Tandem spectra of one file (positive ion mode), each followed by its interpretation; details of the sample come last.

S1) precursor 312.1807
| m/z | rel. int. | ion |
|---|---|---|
| 135.0805 | 77 | C9H11O+ |
| 151.0756 | 158 | C9H11O2+ |
| 189.1275 | 62 | C13H17O+ |
| 217.1226 | 452 | C14H17O2+ (C2H9NO3 lost) |
| 235.1332 | 209 | C14H19O3+ (C2H7NO2 lost) |
| 249.1486 | 74 | C15H21O3+ (CH5NO2 lost) |
| 263.1281 | 650 | C15H19O4+ (CH7NO lost) |
| 277.1438 | 392 | C16H21O4+ (H2O + NH3 lost) |
| 281.1387 | 999 | C15H21O5+ (CH5N lost) |
| 295.1539 | 172 | C16H23O5+ (NH3 lost) |
Assignment: Likely formula C16H22O5 ([M+NH4]+, ion C16H26NO5+). Class: Prenol lipids. RT 7.0 min.

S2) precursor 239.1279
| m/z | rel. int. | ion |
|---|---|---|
| 111.0442 | 229 |  |
| 121.1013 | 497 | C9H13+ |
| 161.0963 | 299 | C11H13O+ (C2H6O3 lost) |
| 175.1120 | 392 | C12H15O+ (CH2O2 + H2O lost) |
| 179.1069 | 444 | C11H15O2+ (C2H4O2 lost) |
| 193.1225 | 352 | C12H17O2+ (CH2O2 lost) |
| 203.1068 | 385 | C13H15O2+ (2 H2O lost) |
| 207.1018 | 522 | C12H15O3+ (CH4O lost) |
| 221.1176 | 278 | C13H17O3+ (H2O lost) |
| 239.1279 | 999 | C13H19O4+ precursor |
Assignment: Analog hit: artemisinin | CC1CCC2C(C)C(=O)OC3OC4(C)CCC1C32OO4 | [M+H-H2O]+ | delta -26.0157 | -C2H2. That gives C13H19O4+. The scaffold is a hypothesis. RT 7.0 min.

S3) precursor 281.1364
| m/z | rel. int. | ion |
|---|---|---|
| 123.0806 | 169 | C8H11O+ |
| 161.0964 | 120 | C11H13O+ |
| 175.1118 | 128 | C12H15O+ |
| 183.1018 | 182 | C10H15O3+ (C3H7NaO2 lost) |
| 189.0912 | 119 | C12H13O2+ (CH9NaO3 lost) |
| 203.1068 | 141 | C13H15O2+ (H7NaO3 lost) |
| 221.1171 | 199 | C13H17O3+ (H5NaO2 lost) |
| 249.1122 | 199 |  |
| 263.1641 | 160 |  |
| 281.1366 | 999 | C13H22NaO5+ precursor |
Assignment: Ion formula C13H22NaO5+; adduct and structure open. Another ion of the same compound would help confirm this. RT 7.1 min.

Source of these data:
Source given for the study: environmental samples
Run details: material: marine dissolved organic matter, PPL extract; extract: PPL solid-phase extraction; method: laboratory 1
Study: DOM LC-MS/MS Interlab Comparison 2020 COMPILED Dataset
